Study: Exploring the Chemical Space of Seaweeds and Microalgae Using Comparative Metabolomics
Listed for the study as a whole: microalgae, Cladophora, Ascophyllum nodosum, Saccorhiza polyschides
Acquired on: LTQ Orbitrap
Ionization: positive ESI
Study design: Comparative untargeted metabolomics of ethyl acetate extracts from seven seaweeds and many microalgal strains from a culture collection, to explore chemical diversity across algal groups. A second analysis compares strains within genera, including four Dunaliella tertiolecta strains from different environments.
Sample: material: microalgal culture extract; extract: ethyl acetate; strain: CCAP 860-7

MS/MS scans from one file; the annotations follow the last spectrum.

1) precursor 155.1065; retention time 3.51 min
137.0960:71[C9H13O+] 131.0773:3 125.0962:5[C8H13O+] 124.9875:4 119.0854:29[C9H11+] 111.0805:5[C7H11O+] 109.1011:100[C8H13+] 95.0857:9[C7H11+] 93.0699:4 69.1003:3 67.0542:15[C5H7+] 55.9452:4 55.9423:3 55.9385:3 54.0745:3 53.0141:3
2) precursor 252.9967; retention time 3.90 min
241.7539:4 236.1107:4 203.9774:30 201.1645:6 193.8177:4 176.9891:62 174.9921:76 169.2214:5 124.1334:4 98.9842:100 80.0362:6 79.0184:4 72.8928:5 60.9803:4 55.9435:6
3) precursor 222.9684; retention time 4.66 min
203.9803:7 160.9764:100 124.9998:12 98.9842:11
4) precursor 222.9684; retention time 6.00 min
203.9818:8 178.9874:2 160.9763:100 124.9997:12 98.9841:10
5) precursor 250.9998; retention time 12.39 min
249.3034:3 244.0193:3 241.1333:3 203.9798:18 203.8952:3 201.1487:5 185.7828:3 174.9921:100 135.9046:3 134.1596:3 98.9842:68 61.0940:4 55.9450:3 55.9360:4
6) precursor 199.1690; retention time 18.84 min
187.9502:7 185.1571:6 175.1393:7 111.1168:100[C8H15+] 107.0773:7 72.9751:6 71.9124:7 69.0699:76[C5H9+] 60.0391:6 57.0220:6
7) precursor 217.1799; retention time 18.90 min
203.9790:11 203.8943:3 199.1690:100[C12H23O2+] 199.0954:4 173.0806:3 155.0700:5 143.1062:2 129.1274:51[C8H17O+] 128.9507:5 111.1168:56[C8H15+] 83.0605:3 69.0698:6[C5H9+]
8) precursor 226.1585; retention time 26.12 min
226.1586:100[C16H20N+ (precursor)] 211.1352:7 203.9692:3 171.0996:3 170.0961:88[C12H12N+] 149.1197:9[C10H15N+•] 148.1117:3 134.0963:33[C9H12N+]
9) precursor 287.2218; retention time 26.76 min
245.1745:11[C13H25O4+] 224.9656:44 223.9722:4 222.9685:23 203.9634:6 203.1277:6[C10H19O4+] 199.1690:100[C12H23O2+] 188.9892:7 186.9920:10 162.9732:2 160.9764:7 124.9997:8 111.1168:27[C8H15+] 69.0698:2

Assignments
1 (155.1065): Ion formula C9H15O2+; adduct and structure open. Confidence 1.00.
2 (252.9967): No confident match or formula.
3 (222.9684): Ion formula C4H10Cl2O4P+; adduct and structure open. Possibly formed in the source. Confidence 0.95.
4 (222.9684): Ion formula C4H10Cl2O4P+; adduct and structure open. Possibly formed in the source. Confidence 0.95.
5 (250.9998): Ion formula C6H14Cl2O4P+; adduct and structure open. Possibly formed in the source.
6 (199.1690): Ion formula C12H23O2+; adduct and structure open. Confidence 0.92.
7 (217.1799): Likely formula C12H24O3 ([M+H]+, ion C12H25O3+).
Ranked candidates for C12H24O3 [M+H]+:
- 0.10 CC(C)C(=O)OCC(C)(C)C(O)C(C)C
- 0.03 3-hydroxy-2,4,4-trimethylpentyl 2-methylpropanoate, CC(C)C(=O)OCC(C)C(O)C(C)(C)C
- 0.87 none of these
8 (226.1585): Ion formula C16H20N+; adduct and structure open. Confidence 1.00.
9 (287.2218): Likely formula C16H30O4 ([M+H]+, ion C16H31O4+). Confidence 0.99.
Ranked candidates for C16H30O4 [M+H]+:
- 0.19 2,2,4-Trimethyl-1,3-pentadienol diisobutyrate, CC(C)C(=O)OCC(C)(C)C(OC(=O)C(C)C)C(C)C
- 0.04 CCCOC(=O)C(C)(C)CCC(C)(C)C(=O)OCCC (in silico)
- 0.03 dipropyl 2-(2-methylpropyl)-2-propan-2-ylpropanedioate, CCCOC(=O)C(CC(C)C)(C(=O)OCCC)C(C)C
- 0.74 none of these
